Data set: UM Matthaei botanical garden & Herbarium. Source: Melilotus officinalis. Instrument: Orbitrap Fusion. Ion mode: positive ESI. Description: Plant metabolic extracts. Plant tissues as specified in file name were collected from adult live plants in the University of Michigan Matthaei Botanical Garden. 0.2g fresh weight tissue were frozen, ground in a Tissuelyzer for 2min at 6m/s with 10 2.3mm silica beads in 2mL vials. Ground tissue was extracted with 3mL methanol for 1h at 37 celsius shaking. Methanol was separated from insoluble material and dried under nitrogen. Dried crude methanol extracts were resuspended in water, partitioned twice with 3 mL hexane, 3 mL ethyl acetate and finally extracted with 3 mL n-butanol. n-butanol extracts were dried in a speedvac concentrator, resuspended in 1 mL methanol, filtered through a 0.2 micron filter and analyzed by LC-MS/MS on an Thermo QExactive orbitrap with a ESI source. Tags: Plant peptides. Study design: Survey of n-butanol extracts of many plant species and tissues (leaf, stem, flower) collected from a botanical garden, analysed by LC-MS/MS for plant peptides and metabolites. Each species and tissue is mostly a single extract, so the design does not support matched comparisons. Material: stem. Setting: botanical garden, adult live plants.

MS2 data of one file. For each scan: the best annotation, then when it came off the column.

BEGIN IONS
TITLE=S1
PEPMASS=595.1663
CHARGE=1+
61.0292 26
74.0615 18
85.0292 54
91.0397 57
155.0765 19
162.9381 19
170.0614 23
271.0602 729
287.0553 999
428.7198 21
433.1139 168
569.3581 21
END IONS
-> The ion is C27H31O15+. Likely class: Flavonoids. (p = 1.00). Elutes at 3.3 min.
Peak formulas, by exact mass: m/z 433.1139 C21H21O10+; m/z 287.0553 C15H11O6+; m/z 271.0602 C15H11O5+; m/z 91.0397 C3H7O3+; m/z 85.0292 C4H5O2+

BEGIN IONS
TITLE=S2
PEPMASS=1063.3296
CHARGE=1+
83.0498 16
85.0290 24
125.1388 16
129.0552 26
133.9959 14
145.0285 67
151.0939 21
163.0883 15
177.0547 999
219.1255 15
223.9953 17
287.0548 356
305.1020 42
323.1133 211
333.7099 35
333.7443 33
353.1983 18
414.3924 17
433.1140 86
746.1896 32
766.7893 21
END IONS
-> Likely formula C49H58O26 ([M+H]+, ion C49H59O26+). (p = 0.94). Elutes at 4.3 min.
Peak formulas, by exact mass: m/z 433.1140 C21H21O10+; m/z 323.1133 C16H19O7+; m/z 305.1020 C16H17O6+; m/z 287.0548 C15H11O6+; m/z 177.0547 C10H9O3+; m/z 145.0285 C9H5O2+
Chance of each structure for C49H58O26 [M+H]+: COc1cc(C=CC(=O)OC2C(O)C(COC3OC(C)C(O)C(O)C3O)OC(Oc3c(-c4ccc(O)cc4)oc4cc(OC5OC(C)C(O)C(O)C5O)cc(O)c4c3=O)C2OC2OC(C)C(O)C(O)C2O)ccc1O 15%; COc1cc(C=CC(=O)OC2C(C)OC(OCC3OC(Oc4c(-c5ccc(O)cc5)oc5cc(OC6OC(C)C(O)C(O)C6O)cc(O)c5c4=O)C(OC4OC(C)C(O)C(O)C4O)C(O)C3O)C(O)C2O)ccc1O (in silico) 13%; COc1cc(C=CC(=O)OC2C(COC3OC(C)C(O)C(O)C3O)OC(Oc3c(-c4ccc(O)cc4)oc4cc(OC5OC(C)C(O)C(O)C5O)cc(O)c4c3=O)C(OC3OC(C)C(O)C(O)C3O)C2O)ccc1O 9%; none of these 63%

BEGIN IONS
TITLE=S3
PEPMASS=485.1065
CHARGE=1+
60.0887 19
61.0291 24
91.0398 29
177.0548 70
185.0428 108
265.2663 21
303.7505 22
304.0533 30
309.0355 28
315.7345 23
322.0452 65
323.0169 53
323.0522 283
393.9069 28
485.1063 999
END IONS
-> The ion is C22H22NaO11+. (p = 1.00). Elutes at 4.5 min.
Peak formulas, by exact mass: m/z 485.1063 precursor; m/z 323.0522 C16H12NaO6+; m/z 323.0169 C15H8NaO7+; m/z 322.0452 C16H11NaO6+•; m/z 185.0428 C6H10NaO5+; m/z 177.0548 C10H9O3+; m/z 91.0398 C3H7O3+; m/z 61.0291 C2H5O2+
Chance of each structure for C22H22O11 [M+Na]+: Tectoridin, COc1c(OC2OC(CO)C(O)C(O)C2O)cc2occ(-c3ccc(O)cc3)c(=O)c2c1O 12%; Homoplantaginin, COc1c(OC2OC(CO)C(O)C(O)C2O)cc2oc(-c3ccc(O)cc3)cc(=O)c2c1O 10%; COc1cc(O)c2c(=O)c(-c3ccc(O)cc3OC3OC(CO)C(O)C(O)C3O)coc2c1 5%; none of these 73%

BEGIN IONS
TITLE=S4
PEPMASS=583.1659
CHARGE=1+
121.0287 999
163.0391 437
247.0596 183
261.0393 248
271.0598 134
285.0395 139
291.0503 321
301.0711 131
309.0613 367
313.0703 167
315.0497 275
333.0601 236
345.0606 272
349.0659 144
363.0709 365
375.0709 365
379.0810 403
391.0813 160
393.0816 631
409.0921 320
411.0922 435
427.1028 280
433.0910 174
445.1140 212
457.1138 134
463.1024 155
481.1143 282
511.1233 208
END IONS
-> Likely formula C26H30O15 ([M+H]+, ion C26H31O15+). (p = 0.99). Elutes at 3.7 min.
Peak formulas, by exact mass: m/z 511.1233 C26H23O11+ (loss of H8O4); m/z 481.1143 C25H21O10+; m/z 463.1024 C25H19O9+; m/z 457.1138 C23H21O10+; m/z 445.1140 C22H21O10+; m/z 433.0910 C24H17O8+; m/z 411.0922 C18H19O11+; m/z 393.0816 C18H17O10+; m/z 375.0709 C18H15O9+; m/z 363.0709 C17H15O9+; m/z 345.0606 C17H13O8+; m/z 333.0601 C16H13O8+; m/z 315.0497 C16H11O7+; m/z 313.0703 C17H13O6+; m/z 309.0613 C14H13O8+; m/z 301.0711 C16H13O6+; m/z 291.0503 C14H11O7+; m/z 285.0395 C15H9O6+; m/z 271.0598 C15H11O5+; m/z 261.0393 C13H9O6+; m/z 247.0596 C13H11O5+; m/z 163.0391 C9H7O3+; m/z 121.0287 C7H5O2+
Chance of each structure for C26H30O15 [M+H]+: O=C(CC(=O)c1c(O)c(C2OCC(O)C(O)C2O)c(O)c(C2OC(CO)C(O)C(O)C2O)c1O)c1ccc(O)cc1 13%; none of these 87%

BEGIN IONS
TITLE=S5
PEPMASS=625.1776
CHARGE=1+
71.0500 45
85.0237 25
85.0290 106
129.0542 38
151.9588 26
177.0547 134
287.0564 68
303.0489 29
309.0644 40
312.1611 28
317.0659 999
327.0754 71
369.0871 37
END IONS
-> The ion is C28H33O16+. Likely class: Flavonoids. (p = 1.00). Elutes at 4.5 min.
Peak formulas, by exact mass: m/z 317.0659 C16H13O7+; m/z 287.0564 C15H11O6+; m/z 177.0547 C10H9O3+; m/z 85.0290 C4H5O2+; m/z 71.0500 C4H7O+

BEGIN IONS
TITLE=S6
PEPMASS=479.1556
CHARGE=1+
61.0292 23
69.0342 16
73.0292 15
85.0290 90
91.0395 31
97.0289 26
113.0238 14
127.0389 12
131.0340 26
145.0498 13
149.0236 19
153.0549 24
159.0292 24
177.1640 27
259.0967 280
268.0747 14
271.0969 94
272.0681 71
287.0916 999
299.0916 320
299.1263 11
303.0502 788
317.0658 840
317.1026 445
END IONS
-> The ion is C23H27O11+. (p = 0.96). Elutes at 4.5 min.
Peak formulas, by exact mass: m/z 317.1026 C17H17O6+; m/z 317.0658 C16H13O7+; m/z 303.0502 C15H11O7+; m/z 299.0916 C17H15O5+; m/z 287.0916 C16H15O5+; m/z 271.0969 C16H15O4+; m/z 259.0967 C15H15O4+; m/z 85.0290 C4H5O2+

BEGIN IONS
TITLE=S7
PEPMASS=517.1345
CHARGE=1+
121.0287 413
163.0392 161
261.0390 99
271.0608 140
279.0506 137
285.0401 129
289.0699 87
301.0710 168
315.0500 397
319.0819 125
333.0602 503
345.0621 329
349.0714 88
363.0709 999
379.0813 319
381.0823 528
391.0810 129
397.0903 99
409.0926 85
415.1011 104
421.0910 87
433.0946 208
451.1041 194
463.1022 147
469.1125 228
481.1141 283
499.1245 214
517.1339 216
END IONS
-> The ion is C25H25O12+. (p = 0.99). Elutes at 3.9 min.
Peak formulas, by exact mass: m/z 517.1339 precursor; m/z 499.1245 C25H23O11+ (loss of H2O); m/z 481.1141 C25H21O10+ (loss of 2 H2O); m/z 469.1125 C24H21O10+ (loss of CH4O2); m/z 463.1022 C25H19O9+ (loss of 3 H2O); m/z 451.1041 C24H19O9+ (loss of CH6O3); m/z 421.0910 C23H17O8+ (loss of C2H8O4); m/z 415.1011 C21H19O9+; m/z 409.0926 C22H17O8+; m/z 397.0903 C21H17O8+; m/z 391.0810 C22H15O7+; m/z 381.0823 C17H17O10+; m/z 379.0813 C21H15O7+; m/z 363.0709 C17H15O9+; m/z 349.0714 C20H13O6+; m/z 345.0621 C17H13O8+; m/z 333.0602 C16H13O8+; m/z 319.0819 C16H15O7+; m/z 315.0500 C16H11O7+; m/z 301.0710 C16H13O6+; m/z 289.0699 C15H13O6+; m/z 285.0401 C15H9O6+; m/z 279.0506 C13H11O7+; m/z 271.0608 C15H11O5+; m/z 261.0390 C13H9O6+; m/z 163.0392 C9H7O3+; m/z 121.0287 C7H5O2+

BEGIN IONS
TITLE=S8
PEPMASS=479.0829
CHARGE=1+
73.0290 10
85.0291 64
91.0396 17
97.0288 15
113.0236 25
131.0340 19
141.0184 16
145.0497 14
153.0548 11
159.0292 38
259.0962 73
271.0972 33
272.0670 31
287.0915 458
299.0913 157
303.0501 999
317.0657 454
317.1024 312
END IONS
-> Quercetin-3-O-glucuronide, O=C(O)C1OC(Oc2c(-c3ccc(O)c(O)c3)oc3cc(O)cc(O)c3c2=O)C(O)C(O)C1O or a close isomer (C21H18O13, [M+H]+). Likely class: Flavonoids. (p = 0.91). Elutes at 4.5 min.
Peak formulas, by exact mass: m/z 317.1024 C17H17O6+; m/z 317.0657 C16H13O7+; m/z 303.0501 C15H11O7+; m/z 299.0913 C17H15O5+; m/z 287.0915 C16H15O5+; m/z 259.0962 C15H15O4+; m/z 85.0291 C4H5O2+
Chance of each structure for C21H18O13 [M+H]+: Quercetin-3-O-glucuronide, O=C(O)C1OC(Oc2c(-c3ccc(O)c(O)c3)oc3cc(O)cc(O)c3c2=O)C(O)C(O)C1O 40%; none of these 60%

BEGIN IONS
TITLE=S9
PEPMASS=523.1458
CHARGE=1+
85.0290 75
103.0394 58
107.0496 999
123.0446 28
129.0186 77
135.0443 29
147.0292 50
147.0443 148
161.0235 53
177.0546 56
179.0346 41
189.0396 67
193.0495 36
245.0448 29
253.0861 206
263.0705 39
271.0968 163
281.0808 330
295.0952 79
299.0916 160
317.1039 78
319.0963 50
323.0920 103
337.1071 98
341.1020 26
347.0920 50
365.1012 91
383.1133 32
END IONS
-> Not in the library, but it fragments like Coatlin A (O=C(c1ccc(O)c(C2OC(CO)C(O)C(O)C2O)c1O)C(O)Cc1ccc(O)cc1) offset by +86.0004 = +C3H2O3. Ion C24H27O13+, neutral C24H26O13. The link is tentative. Elutes at 4.3 min.
Peak formulas, by exact mass: m/z 383.1133 C21H19O7+; m/z 365.1012 C21H17O6+; m/z 347.0920 C21H15O5+; m/z 341.1020 C19H17O6+; m/z 337.1071 C20H17O5+; m/z 323.0920 C19H15O5+; m/z 317.1039 C17H17O6+; m/z 299.0916 C17H15O5+; m/z 281.0808 C17H13O4+; m/z 271.0968 C16H15O4+; m/z 253.0861 C16H13O3+; m/z 245.0448 C13H9O5+; m/z 193.0495 C10H9O4+; m/z 189.0396 C7H9O6+; m/z 179.0346 C9H7O4+; m/z 177.0546 C10H9O3+; m/z 161.0235 C9H5O3+; m/z 147.0443 C9H7O2+; m/z 135.0443 C8H7O2+; m/z 123.0446 C7H7O2+; m/z 107.0496 C7H7O+; m/z 103.0394 C4H7O3+; m/z 85.0290 C4H5O2+

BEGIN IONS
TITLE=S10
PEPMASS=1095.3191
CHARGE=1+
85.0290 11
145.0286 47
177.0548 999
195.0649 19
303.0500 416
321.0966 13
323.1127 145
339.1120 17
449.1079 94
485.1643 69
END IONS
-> The ion is C49H59O28+. Likely class: Flavonoids. (p = 1.00). Elutes at 4.0 min.
Peak formulas, by exact mass: m/z 485.1643 C22H29O12+; m/z 449.1079 C21H21O11+; m/z 323.1127 C16H19O7+; m/z 303.0500 C15H11O7+; m/z 177.0548 C10H9O3+; m/z 145.0286 C9H5O2+

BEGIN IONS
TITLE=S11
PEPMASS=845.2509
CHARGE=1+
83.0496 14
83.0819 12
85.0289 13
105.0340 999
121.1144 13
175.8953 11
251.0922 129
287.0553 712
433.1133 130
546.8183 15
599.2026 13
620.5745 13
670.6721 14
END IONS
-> The ion is C40H45O20+. (p = 0.99). Elutes at 4.4 min.
Peak formulas, by exact mass: m/z 433.1133 C21H21O10+; m/z 287.0553 C15H11O6+; m/z 251.0922 C13H15O5+; m/z 105.0340 C7H5O+

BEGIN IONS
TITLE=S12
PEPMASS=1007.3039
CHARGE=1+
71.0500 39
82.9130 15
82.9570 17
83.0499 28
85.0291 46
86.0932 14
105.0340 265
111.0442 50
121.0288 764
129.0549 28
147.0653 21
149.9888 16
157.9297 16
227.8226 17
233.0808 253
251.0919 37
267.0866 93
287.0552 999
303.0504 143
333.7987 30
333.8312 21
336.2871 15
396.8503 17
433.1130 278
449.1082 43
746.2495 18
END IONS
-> The ion is C46H55O25+. Likely class: Flavonoids. (p = 0.99). Elutes at 4.5 min.
Peak formulas, by exact mass: m/z 449.1082 C21H21O11+; m/z 433.1130 C21H21O10+; m/z 303.0504 C15H11O7+; m/z 287.0552 C15H11O6+; m/z 267.0866 C13H15O6+; m/z 233.0808 C13H13O4+; m/z 121.0288 C7H5O2+; m/z 111.0442 C6H7O2+; m/z 105.0340 C7H5O+; m/z 85.0291 C4H5O2+

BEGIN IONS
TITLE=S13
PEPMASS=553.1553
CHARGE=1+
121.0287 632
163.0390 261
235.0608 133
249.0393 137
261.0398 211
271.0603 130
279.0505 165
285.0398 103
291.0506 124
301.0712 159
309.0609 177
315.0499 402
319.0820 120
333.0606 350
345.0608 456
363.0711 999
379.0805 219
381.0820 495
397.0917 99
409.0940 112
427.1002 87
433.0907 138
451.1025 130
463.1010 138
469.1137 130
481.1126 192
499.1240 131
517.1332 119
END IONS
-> Likely formula C25H28O14 ([M+H]+, ion C25H29O14+). (p = 0.99). Elutes at 3.9 min.
Peak formulas, by exact mass: m/z 517.1332 C25H25O12+ (loss of 2 H2O); m/z 499.1240 C25H23O11+ (loss of 3 H2O); m/z 481.1126 C25H21O10+ (loss of H8O4); m/z 469.1137 C24H21O10+ (loss of CH8O4); m/z 463.1010 C25H19O9+ (loss of H10O5); m/z 451.1025 C24H19O9+; m/z 433.0907 C24H17O8+; m/z 409.0940 C22H17O8+; m/z 381.0820 C17H17O10+; m/z 363.0711 C17H15O9+; m/z 345.0608 C17H13O8+; m/z 333.0606 C16H13O8+; m/z 319.0820 C16H15O7+; m/z 315.0499 C16H11O7+; m/z 309.0609 C14H13O8+; m/z 301.0712 C16H13O6+; m/z 291.0506 C14H11O7+; m/z 285.0398 C15H9O6+; m/z 279.0505 C13H11O7+; m/z 271.0603 C15H11O5+; m/z 261.0398 C13H9O6+; m/z 249.0393 C12H9O6+; m/z 235.0608 C12H11O5+; m/z 163.0390 C9H7O3+; m/z 121.0287 C7H5O2+

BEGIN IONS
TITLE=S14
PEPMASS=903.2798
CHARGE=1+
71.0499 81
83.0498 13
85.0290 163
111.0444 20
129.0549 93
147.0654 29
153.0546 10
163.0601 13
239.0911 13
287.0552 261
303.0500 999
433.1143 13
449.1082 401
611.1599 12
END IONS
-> CC1OC(OCC2OC(Oc3c(-c4ccc(O)cc4)oc4cc(OC5OC(CO)C(O)C(O)C5OC5OC(C)C(O)C(O)C5O)cc(O)c4c3=O)C(O)C(O)C2O)C(O)C(O)C1O or a close isomer (C39H50O24, [M+H]+). Likely class: Flavonoids. (p = 0.96). Elutes at 1.9 min.
Peak formulas, by exact mass: m/z 449.1082 C21H21O11+; m/z 303.0500 C15H11O7+; m/z 287.0552 C15H11O6+; m/z 129.0549 C6H9O3+; m/z 85.0290 C4H5O2+; m/z 71.0499 C4H7O+

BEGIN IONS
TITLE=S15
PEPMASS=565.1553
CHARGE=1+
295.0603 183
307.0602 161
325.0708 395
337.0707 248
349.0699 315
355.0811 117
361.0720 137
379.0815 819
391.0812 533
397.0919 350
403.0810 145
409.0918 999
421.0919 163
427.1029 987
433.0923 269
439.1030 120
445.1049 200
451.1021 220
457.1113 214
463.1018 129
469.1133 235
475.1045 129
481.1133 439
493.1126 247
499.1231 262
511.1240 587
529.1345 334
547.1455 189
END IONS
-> Isoschaftoside, C26H28O14, [M+H]+, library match (level 2). SMILES O=c1cc(-c2ccc(O)cc2)oc2c(C3OC(CO)C(O)C(O)C3O)c(O)c(C3OCC(O)C(O)C3O)c(O)c12 The isomer Schaftoside (O=c1cc(-c2ccc(O)cc2)oc2c(C3OCC(O)C(O)C3O)c(O)c(C3OC(CO)C(O)C(O)C3O)c(O)c12) fits about as well. Elutes at 3.7 min.
Peak formulas, by exact mass: m/z 529.1345 C26H25O12+ (loss of 2 H2O); m/z 511.1240 C26H23O11+ (loss of 3 H2O); m/z 499.1231 C25H23O11+ (loss of CH6O3); m/z 493.1126 C26H21O10+ (loss of H8O4); m/z 481.1133 C25H21O10+ (loss of CH8O4); m/z 475.1045 C26H19O9+ (loss of H10O5); m/z 469.1133 C24H21O10+ (loss of C2H8O4); m/z 463.1018 C25H19O9+; m/z 457.1113 C23H21O10+; m/z 451.1021 C24H19O9+; m/z 439.1030 C23H19O9+; m/z 433.0923 C24H17O8+; m/z 427.1029 C22H19O9+; m/z 421.0919 C23H17O8+; m/z 403.0810 C23H15O7+; m/z 397.0919 C21H17O8+; m/z 355.0811 C19H15O7+; m/z 337.0707 C19H13O6+; m/z 325.0708 C18H13O6+; m/z 307.0602 C18H11O5+; m/z 295.0603 C17H11O5+

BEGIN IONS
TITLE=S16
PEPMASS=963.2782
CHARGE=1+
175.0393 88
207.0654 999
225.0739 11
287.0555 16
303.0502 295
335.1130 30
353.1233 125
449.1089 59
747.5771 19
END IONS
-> The ion is C44H51O24+. Likely class: Flavonoids. (p = 0.98). Elutes at 4.6 min.
Peak formulas, by exact mass: m/z 449.1089 C21H21O11+; m/z 353.1233 C17H21O8+; m/z 303.0502 C15H11O7+; m/z 207.0654 C11H11O4+; m/z 175.0393 C10H7O3+

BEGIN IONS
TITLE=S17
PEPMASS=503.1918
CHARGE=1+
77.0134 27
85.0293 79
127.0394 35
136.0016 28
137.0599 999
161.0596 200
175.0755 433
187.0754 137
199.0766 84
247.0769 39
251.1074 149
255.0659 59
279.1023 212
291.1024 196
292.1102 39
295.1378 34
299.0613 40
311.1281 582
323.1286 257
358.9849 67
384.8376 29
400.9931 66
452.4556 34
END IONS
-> The ion is C26H31O10+. (p = 1.00). Elutes at 4.4 min.
Peak formulas, by exact mass: m/z 323.1286 C20H19O4+; m/z 311.1281 C19H19O4+; m/z 291.1024 C19H15O3+; m/z 279.1023 C18H15O3+; m/z 255.0659 C15H11O4+; m/z 251.1074 C17H15O2+; m/z 199.0766 C13H11O2+; m/z 187.0754 C12H11O2+; m/z 175.0755 C11H11O2+; m/z 161.0596 C10H9O2+; m/z 137.0599 C8H9O2+; m/z 85.0293 C4H5O2+

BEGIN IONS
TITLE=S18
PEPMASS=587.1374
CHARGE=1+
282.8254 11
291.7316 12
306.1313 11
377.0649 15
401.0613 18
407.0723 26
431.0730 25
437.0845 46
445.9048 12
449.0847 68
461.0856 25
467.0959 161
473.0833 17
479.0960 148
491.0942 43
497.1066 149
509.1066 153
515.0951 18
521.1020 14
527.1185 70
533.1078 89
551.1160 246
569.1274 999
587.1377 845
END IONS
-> C26H28O14, [M+Na]+: Schaftoside or an isomer (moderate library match). O=c1cc(-c2ccc(O)cc2)oc2c(C3OCC(O)C(O)C3O)c(O)c(C3OC(CO)C(O)C(O)C3O)c(O)c12 The isomer Isoschaftoside (O=c1cc(-c2ccc(O)cc2)oc2c(C3OC(CO)C(O)C(O)C3O)c(O)c(C3OCC(O)C(O)C3O)c(O)c12) fits about as well. Compound class: Phenylpropanoids and polyketides > Flavonoids. Elutes at 4.0 min.
Peak formulas, by exact mass: m/z 587.1377 precursor; m/z 569.1274 C26H26NaO13+ (loss of H2O); m/z 449.0847 C22H18NaO9+; m/z 437.0845 C21H18NaO9+; m/z 407.0723 C20H16NaO8+; m/z 377.0649 C19H14NaO7+

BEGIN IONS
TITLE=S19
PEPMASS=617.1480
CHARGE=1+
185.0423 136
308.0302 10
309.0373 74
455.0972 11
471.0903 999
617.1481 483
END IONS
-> Kaempferol-3-O-glucoside-7-O-rhamnoside, CC1OC(Oc2cc(O)c3c(=O)c(OC4OC(CO)C(O)C(O)C4O)c(-c4ccc(O)cc4)oc3c2)C(O)C(O)C1O or a close isomer (C27H30O15, [M+Na]+). Likely class: Flavonoids. (p = 0.95). Elutes at 4.0 min.
Peak formulas, by exact mass: m/z 617.1481 precursor; m/z 471.0903 C21H20NaO11+; m/z 309.0373 C15H10NaO6+; m/z 185.0423 C6H10NaO5+
Chance of each structure for C27H30O15 [M+Na]+: Kaempferol-3-O-glucoside-7-O-rhamnoside, CC1OC(Oc2cc(O)c3c(=O)c(OC4OC(CO)C(O)C(O)C4O)c(-c4ccc(O)cc4)oc3c2)C(O)C(O)C1O 31%; kaempferol 3-O-rhamnoside-7-O-glucoside, CC1OC(Oc2c(-c3ccc(O)cc3)oc3cc(OC4OC(CO)C(O)C(O)C4O)cc(O)c3c2=O)C(O)C(O)C1O 11%; CC1OC(Oc2cc(O)cc3oc(-c4ccc(O)cc4)c(OC4OC(CO)C(O)C(O)C4O)c(=O)c23)C(O)C(O)C1O 3%; none of these 55%

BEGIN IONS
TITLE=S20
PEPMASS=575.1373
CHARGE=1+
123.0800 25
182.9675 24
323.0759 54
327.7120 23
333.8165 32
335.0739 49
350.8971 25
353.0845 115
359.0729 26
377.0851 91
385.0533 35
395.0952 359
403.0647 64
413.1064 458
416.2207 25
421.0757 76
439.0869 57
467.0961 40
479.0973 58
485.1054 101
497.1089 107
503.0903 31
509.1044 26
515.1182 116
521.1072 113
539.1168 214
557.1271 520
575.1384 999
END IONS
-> Likely formula C25H28O14 ([M+Na]+, ion C25H28NaO14+). (p = 0.97). Elutes at 3.9 min.
Peak formulas, by exact mass: m/z 575.1384 precursor; m/z 557.1271 C25H26NaO13+ (loss of H2O); m/z 497.1089 C25H21O11+ (loss of H7NaO3); m/z 485.1054 C22H22NaO11+ (loss of C3H6O3); m/z 395.0952 C16H20NaO10+; m/z 385.0533 C17H14NaO9+; m/z 359.0729 C16H16NaO8+; m/z 353.0845 C14H18NaO9+; m/z 335.0739 C14H16NaO8+; m/z 323.0759 C15H15O8+; m/z 123.0800 C8H11O+
